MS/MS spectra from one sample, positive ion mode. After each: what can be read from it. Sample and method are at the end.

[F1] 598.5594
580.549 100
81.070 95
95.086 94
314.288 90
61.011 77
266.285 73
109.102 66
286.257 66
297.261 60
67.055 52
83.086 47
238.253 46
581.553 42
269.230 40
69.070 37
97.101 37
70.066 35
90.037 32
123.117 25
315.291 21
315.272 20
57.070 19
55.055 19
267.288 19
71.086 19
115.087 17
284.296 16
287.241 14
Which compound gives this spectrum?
Best ion formula, uncertain: C37H76NO2S+. (p = 0.62). Retention 407 s.
Assigned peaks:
  55.055: C4H7+
  57.070: C4H9+
  61.011: C2H5S+
  67.055: C5H7+
  69.070: C5H9+
  70.066: C4H8N+
  71.086: C5H11+
  81.070: C6H9+
  83.086: C6H11+
  90.037: C3H8NS+
  95.086: C7H11+
  97.101: C7H13+
  109.102: C8H13+
  123.117: C9H15+
  238.253: C16H32N+
  266.285: C18H36N+
  269.230: C17H33S+
  284.296: C18H38NO+
  286.257: C17H36NS+
  287.241: C17H35OS+
  297.261: C19H37S+
  314.288: C19H40NS+
  315.272: C19H39OS+
  580.549: C37H74NOS+ (H2O lost)

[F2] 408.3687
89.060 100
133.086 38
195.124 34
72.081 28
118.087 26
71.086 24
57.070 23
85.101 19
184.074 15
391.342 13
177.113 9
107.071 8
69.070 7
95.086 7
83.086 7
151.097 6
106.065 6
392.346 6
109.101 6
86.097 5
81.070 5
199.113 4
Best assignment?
Ion formula C22H50NO5+; adduct and structure open. (p = 0.96). Retention 344 s.
Assigned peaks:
  57.070: C4H9+
  69.070: C5H9+
  71.086: C5H11+
  81.070: C6H9+
  83.086: C6H11+
  85.101: C6H13+
  95.086: C7H11+
  107.071: C4H11O3+
  109.101: C8H13+
  151.097: C6H15O4+
  195.124: C8H19O5+
  391.342: C22H47O5+ (NH3 lost)

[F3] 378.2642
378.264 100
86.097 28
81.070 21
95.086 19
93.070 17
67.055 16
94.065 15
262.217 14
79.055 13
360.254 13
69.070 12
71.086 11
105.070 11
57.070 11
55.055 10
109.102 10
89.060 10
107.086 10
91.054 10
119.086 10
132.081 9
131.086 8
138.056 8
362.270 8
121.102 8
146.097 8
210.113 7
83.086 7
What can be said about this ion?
Ion formula C22H36NO4+; adduct and structure open. (p = 0.99). Retention 345 s.
Assigned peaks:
  55.055: C4H7+
  57.070: C4H9+
  67.055: C5H7+
  69.070: C5H9+
  71.086: C5H11+
  79.055: C6H7+
  81.070: C6H9+
  83.086: C6H11+
  86.097: C5H12N+
  91.054: C7H7+
  93.070: C7H9+
  94.065: C6H8N+
  95.086: C7H11+
  105.070: C8H9+
  107.086: C8H11+
  109.102: C8H13+
  119.086: C9H11+
  121.102: C9H13+
  131.086: C10H11+
  132.081: C9H10N+
  138.056: C7H8NO2+
  146.097: C10H12N+
  210.113: C11H16NO3+ (C11H20O lost)
  262.217: C17H28NO+ (C5H8O3 lost)
  360.254: C22H34NO3+ (H2O lost)
  378.264: C22H36NO4+ (precursor)

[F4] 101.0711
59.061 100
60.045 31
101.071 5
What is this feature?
Ion formula C4H9N2O+; adduct and structure open. (p = 1.00). Retention 383 s.
Assigned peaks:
  59.061: C2H7N2+ (C2H2O lost)
  60.045: C2H6NO+ (C2H3N lost)
  101.071: C4H9N2O+ (precursor)

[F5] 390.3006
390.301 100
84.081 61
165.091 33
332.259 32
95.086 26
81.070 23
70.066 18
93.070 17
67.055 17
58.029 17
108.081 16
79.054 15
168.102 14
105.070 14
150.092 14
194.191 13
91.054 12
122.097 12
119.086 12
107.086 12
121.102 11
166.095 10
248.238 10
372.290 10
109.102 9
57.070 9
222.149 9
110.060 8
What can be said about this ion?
Ion formula C24H40NO3+; adduct and structure open. (p = 0.95). Retention 348 s.
Assigned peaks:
  57.070: C4H9+
  58.029: C2H4NO+
  67.055: C5H7+
  70.066: C4H8N+
  79.054: C6H7+
  81.070: C6H9+
  84.081: C5H10N+
  91.054: C7H7+
  93.070: C7H9+
  95.086: C7H11+
  105.070: C8H9+
  107.086: C8H11+
  108.081: C7H10N+
  109.102: C8H13+
  110.060: C6H8NO+
  119.086: C9H11+
  121.102: C9H13+
  122.097: C8H12N+
  150.092: C9H12NO+
  165.091: C10H13O2+
  168.102: C9H14NO2+
  194.191: C13H24N+ (C11H16O3 lost)
  222.149: C13H20NO2+ (C11H20O lost)
  248.238: C17H30N+ (C7H10O3 lost)
  332.259: C21H34NO2+ (C3H6O lost)
  372.290: C24H38NO2+ (H2O lost)
  390.301: C24H40NO3+ (precursor)

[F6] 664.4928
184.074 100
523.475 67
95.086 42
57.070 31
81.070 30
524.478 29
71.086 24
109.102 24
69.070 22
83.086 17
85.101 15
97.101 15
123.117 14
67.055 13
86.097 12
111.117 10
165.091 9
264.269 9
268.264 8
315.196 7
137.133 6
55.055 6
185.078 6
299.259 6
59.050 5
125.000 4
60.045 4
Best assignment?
Ion formula C35H71NO8P+; adduct and structure open. Class: Glycerophospholipids. (p = 0.99). Retention 334 s.
Assigned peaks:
  55.055: C4H7+
  57.070: C4H9+
  59.050: C3H7O+
  60.045: C2H6NO+
  67.055: C5H7+
  69.070: C5H9+
  71.086: C5H11+
  81.070: C6H9+
  83.086: C6H11+
  85.101: C6H13+
  86.097: C5H12N+
  95.086: C7H11+
  97.101: C7H13+
  109.102: C8H13+
  111.117: C8H15+
  123.117: C9H15+
  125.000: C2H6O4P+
  137.133: C10H17+
  165.091: C10H13O2+
  184.074: C5H15NO4P+
  264.269: C18H34N+
  268.264: C17H34NO+
  299.259: C18H35O3+
  315.196: C20H27O3+
  523.475: C33H63O4+ (C2H8NO4P lost)

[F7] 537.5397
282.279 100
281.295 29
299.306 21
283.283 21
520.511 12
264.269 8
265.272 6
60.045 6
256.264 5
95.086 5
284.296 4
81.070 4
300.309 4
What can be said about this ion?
No confident match or formula. Retention 431 s.

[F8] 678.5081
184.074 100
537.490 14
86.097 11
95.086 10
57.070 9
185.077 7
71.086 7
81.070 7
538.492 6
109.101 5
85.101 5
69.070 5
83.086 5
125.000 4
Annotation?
Ion formula C36H73NO8P+; adduct and structure open. Class: Glycerophospholipids. (p = 1.00). Retention 324 s.
Assigned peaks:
  57.070: C4H9+
  69.070: C5H9+
  71.086: C5H11+
  81.070: C6H9+
  83.086: C6H11+
  85.101: C6H13+
  86.097: C5H12N+
  95.086: C7H11+
  109.101: C8H13+
  125.000: C2H6O4P+
  184.074: C5H15NO4P+
  537.490: C34H65O4+ (C2H8NO4P lost)

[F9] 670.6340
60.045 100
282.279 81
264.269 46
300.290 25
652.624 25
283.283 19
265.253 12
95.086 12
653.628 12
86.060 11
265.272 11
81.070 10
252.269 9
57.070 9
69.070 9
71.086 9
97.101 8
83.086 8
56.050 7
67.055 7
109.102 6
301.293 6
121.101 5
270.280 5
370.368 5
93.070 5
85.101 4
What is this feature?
Ion formula C41H84NO5+; adduct and structure open. Class: Sphingolipids. (p = 0.99). Retention 351 s.
Assigned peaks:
  56.050: C3H6N+
  57.070: C4H9+
  60.045: C2H6NO+
  67.055: C5H7+
  69.070: C5H9+
  71.086: C5H11+
  81.070: C6H9+
  83.086: C6H11+
  85.101: C6H13+
  86.060: C4H8NO+
  93.070: C7H9+
  95.086: C7H11+
  97.101: C7H13+
  109.102: C8H13+
  121.101: C9H13+
  252.269: C17H34N+
  264.269: C18H34N+
  265.253: C18H33O+
  270.280: C17H36NO+
  282.279: C18H36NO+
  300.290: C18H38NO2+
  370.368: C23H48NO2+
  652.624: C41H82NO4+ (H2O lost)

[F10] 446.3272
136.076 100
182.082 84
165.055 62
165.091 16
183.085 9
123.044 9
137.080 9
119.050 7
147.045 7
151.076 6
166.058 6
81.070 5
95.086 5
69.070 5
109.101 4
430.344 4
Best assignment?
Ion formula C27H44NO4+; adduct and structure open. (p = 1.00). Retention 333 s.
Assigned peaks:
  69.070: C5H9+
  81.070: C6H9+
  95.086: C7H11+
  109.101: C8H13+
  119.050: C8H7O+
  123.044: C7H7O2+
  136.076: C8H10NO+
  147.045: C9H7O2+
  151.076: C9H11O2+
  165.055: C9H9O3+
  165.091: C10H13O2+
  182.082: C9H12NO3+

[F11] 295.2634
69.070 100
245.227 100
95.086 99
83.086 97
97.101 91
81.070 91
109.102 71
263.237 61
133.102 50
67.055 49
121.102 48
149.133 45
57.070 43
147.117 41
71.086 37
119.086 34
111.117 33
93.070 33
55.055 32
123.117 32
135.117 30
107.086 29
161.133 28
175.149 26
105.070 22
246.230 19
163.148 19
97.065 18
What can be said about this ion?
Ion formula C19H35O2+; adduct and structure open. Class: Fatty Acyls. (p = 1.00). Retention 335 s.
Assigned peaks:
  55.055: C4H7+
  57.070: C4H9+
  67.055: C5H7+
  69.070: C5H9+
  71.086: C5H11+
  81.070: C6H9+
  83.086: C6H11+
  93.070: C7H9+
  95.086: C7H11+
  97.065: C6H9O+ (C13H26O lost)
  97.101: C7H13+ (C12H22O2 lost)
  105.070: C8H9+ (C11H26O2 lost)
  107.086: C8H11+ (C11H24O2 lost)
  109.102: C8H13+ (C11H22O2 lost)
  111.117: C8H15+ (C11H20O2 lost)
  119.086: C9H11+ (C10H24O2 lost)
  121.102: C9H13+ (C10H22O2 lost)
  123.117: C9H15+ (C10H20O2 lost)
  133.102: C10H13+ (C9H22O2 lost)
  135.117: C10H15+ (C9H20O2 lost)
  147.117: C11H15+ (C8H20O2 lost)
  149.133: C11H17+ (C8H18O2 lost)
  161.133: C12H17+ (C7H18O2 lost)
  163.148: C12H19+ (C7H16O2 lost)
  245.227: C18H29+ (CH6O2 lost)
  263.237: C18H31O+ (CH4O lost)

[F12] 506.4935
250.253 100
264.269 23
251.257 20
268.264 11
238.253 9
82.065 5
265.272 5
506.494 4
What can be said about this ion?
Ion formula C33H64NO2+; adduct and structure open. Class: Sphingolipids. (p = 1.00). Retention 433 s.
Assigned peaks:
  82.065: C5H8N+
  238.253: C16H32N+
  250.253: C17H32N+
  264.269: C18H34N+
  268.264: C17H34NO+
  506.494: C33H64NO2+ (precursor)

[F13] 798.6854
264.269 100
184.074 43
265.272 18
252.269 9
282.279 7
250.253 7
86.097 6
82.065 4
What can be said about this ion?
[M+H]+ of HexCer 18:1;O2/23:0, C47H91NO8 (rule-based lipid annotation). Double-bond positions are not determined. Retention 389 s.
Assigned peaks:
  82.065: C5H8N+
  250.253: C17H32N+
  252.269: C17H34N+
  264.269: C18H34N+
  282.279: C18H36NO+

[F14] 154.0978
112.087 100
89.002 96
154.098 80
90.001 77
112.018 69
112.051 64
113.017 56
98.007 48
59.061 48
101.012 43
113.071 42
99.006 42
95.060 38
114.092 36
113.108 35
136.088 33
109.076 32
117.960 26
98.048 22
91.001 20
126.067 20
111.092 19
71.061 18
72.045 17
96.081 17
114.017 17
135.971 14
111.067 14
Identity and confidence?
Ion formula C7H12N3O+; adduct and structure open. (p = 0.92). Retention 447 s.
Assigned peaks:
  59.061: C2H7N2+ (C5H5NO lost)
  71.061: C3H7N2+ (C4H5NO lost)
  72.045: C3H6NO+ (C4H6N2 lost)
  95.060: C5H7N2+ (C2H5NO lost)
  96.081: C6H10N+ (CH2N2O lost)
  109.076: C6H9N2+ (CH3NO lost)
  111.092: C6H11N2+ (HNCO lost)
  112.051: C4H6N3O+ (C3H6 lost)
  112.087: C5H10N3+ (C2H2O lost)
  113.071: C5H9N2O+ (C2H3N lost)
  114.092: C6H12NO+ (CN2 lost)
  126.067: C5H8N3O+ (C2H4 lost)
  136.088: C7H10N3+ (H2O lost)
  154.098: C7H12N3O+ (precursor)

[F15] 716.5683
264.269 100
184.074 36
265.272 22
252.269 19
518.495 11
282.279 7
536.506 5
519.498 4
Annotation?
Unknown. Retention 391 s.

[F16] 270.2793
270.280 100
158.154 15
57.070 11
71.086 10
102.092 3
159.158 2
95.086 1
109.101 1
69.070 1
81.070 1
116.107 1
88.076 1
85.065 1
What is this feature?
Ion C17H36NO+, likely [M+H]+ of C17H35NO; structure open. (p = 0.95). Retention 341 s.
Assigned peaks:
  57.070: C4H9+
  69.070: C5H9+
  71.086: C5H11+ (C12H25NO lost)
  81.070: C6H9+ (C11H27NO lost)
  85.065: C5H9O+ (C12H27N lost)
  88.076: C4H10NO+ (C13H26 lost)
  95.086: C7H11+ (C10H25NO lost)
  102.092: C5H12NO+ (C12H24 lost)
  109.101: C8H13+ (C9H23NO lost)
  116.107: C6H14NO+ (C11H22 lost)
  158.154: C9H20NO+ (C8H16 lost)
  270.280: C17H36NO+ (precursor)
Candidates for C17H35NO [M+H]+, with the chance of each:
  28% N,N-bis(2-ethylhexyl)formamide, CCCCC(CC)CN(C=O)CC(CC)CCCC
  6% N,N-dioctylformamide, CCCCCCCCN(C=O)CCCCCCCC
  4% N-octylnonanamide, CCCCCCCCNC(=O)CCCCCCCC
  62% not listed

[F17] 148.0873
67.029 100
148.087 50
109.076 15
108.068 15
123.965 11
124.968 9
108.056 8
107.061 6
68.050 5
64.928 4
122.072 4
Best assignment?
Ion formula C8H10N3+; adduct and structure open. (p = 0.92). Retention 423 s.
Assigned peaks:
  67.029: C3H3N2+ (C5H7N lost)
  68.050: C4H6N+ (C4H4N2 lost)
  107.061: C6H7N2+ (C2H3N lost)
  108.056: C5H6N3+ (C3H4 lost)
  108.068: C6H8N2+•
  109.076: C6H9N2+ (C2HN lost)
  122.072: C6H8N3+ (C2H2 lost)
  148.087: C8H10N3+ (precursor)

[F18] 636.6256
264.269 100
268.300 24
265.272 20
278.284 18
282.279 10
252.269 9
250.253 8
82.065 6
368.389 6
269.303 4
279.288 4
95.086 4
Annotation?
No confident match or formula. Retention 432 s.

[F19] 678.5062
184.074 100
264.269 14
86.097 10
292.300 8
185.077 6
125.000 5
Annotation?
Lipid: PC 28:0 (C36H72NO8P, [M+H]+). Sum composition; the individual chains are not resolved. Retention 393 s.
Assigned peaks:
  86.097: C5H12N+
  125.000: C2H6O4P+
  184.074: C5H15NO4P+
  264.269: C18H34N+
  292.300: C20H38N+

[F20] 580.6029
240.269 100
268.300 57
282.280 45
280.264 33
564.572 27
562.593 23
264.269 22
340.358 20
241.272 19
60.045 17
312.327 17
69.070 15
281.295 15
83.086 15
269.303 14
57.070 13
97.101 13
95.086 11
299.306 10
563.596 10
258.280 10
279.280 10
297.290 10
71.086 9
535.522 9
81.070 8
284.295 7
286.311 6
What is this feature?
Ion C38H78NO2+, likely [M+H]+ of C38H77NO2; structure open. (p = 0.79). Retention 396 s.
Assigned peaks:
  57.070: C4H9+
  60.045: C2H6NO+
  69.070: C5H9+
  71.086: C5H11+
  81.070: C6H9+
  83.086: C6H11+
  95.086: C7H11+
  97.101: C7H13+
  240.269: C16H34N+
  258.280: C16H36NO+
  264.269: C18H34N+
  268.300: C18H38N+
  280.264: C18H34NO+
  282.280: C18H36NO+
  284.295: C18H38NO+
  286.311: C18H40NO+
  312.327: C20H42NO+
  340.358: C22H46NO+
  562.593: C38H76NO+ (H2O lost)
  564.572: C37H74NO2+ (CH4 lost)
Candidates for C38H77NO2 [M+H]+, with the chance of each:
  7% N-[(2S,3R)-3-hydroxyoctadecan-2-yl]icosanamide, CCCCCCCCCCCCCCCCCCCC(=O)NC(C)C(O)CCCCCCCCCCCCCCC
  5% CCCCCCCCCCCCCCCCCCCCCC(=O)NC(C)C(O)CCCCCCCCCCCCC (in silico)
  4% CCCCCCCCCCCCCCCCCCCCCC(=O)NC(O)CCCCCCCCCCCCCCC (in silico)
  84% not listed

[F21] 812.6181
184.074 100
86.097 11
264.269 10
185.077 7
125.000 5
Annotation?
PC 38:3, C46H86NO8P, [M+H]+; phosphatidylcholine by its class-specific fragments. Only the total of carbons and double bonds is known. Retention 360 s.
Assigned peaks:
  86.097: C5H12N+
  125.000: C2H6O4P+
  184.074: C5H15NO4P+
  264.269: C18H34N+

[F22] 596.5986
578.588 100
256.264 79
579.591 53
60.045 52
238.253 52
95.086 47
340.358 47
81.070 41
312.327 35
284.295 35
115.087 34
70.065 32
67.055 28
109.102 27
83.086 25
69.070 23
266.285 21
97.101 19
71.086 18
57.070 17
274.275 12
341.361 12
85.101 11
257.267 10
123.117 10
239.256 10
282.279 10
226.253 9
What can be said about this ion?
Ion C38H78NO3+, likely [M+H]+ of C38H77NO3; structure open. (p = 1.00). Retention 352 s.
Assigned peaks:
  57.070: C4H9+
  60.045: C2H6NO+
  67.055: C5H7+
  69.070: C5H9+
  70.065: C4H8N+
  71.086: C5H11+
  81.070: C6H9+
  83.086: C6H11+
  85.101: C6H13+
  95.086: C7H11+
  97.101: C7H13+
  109.102: C8H13+
  123.117: C9H15+
  226.253: C15H32N+
  238.253: C16H32N+
  256.264: C16H34NO+
  266.285: C18H36N+
  274.275: C16H36NO2+
  282.279: C18H36NO+
  284.295: C18H38NO+
  312.327: C20H42NO+
  340.358: C22H46NO+
  578.588: C38H76NO2+ (H2O lost)

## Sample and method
Species: Mus musculus
MS platform: Q-Exactive
Material: feces
Genotype: Apoe knockout
Study: ApoEKO IHC mousegut
MassIVE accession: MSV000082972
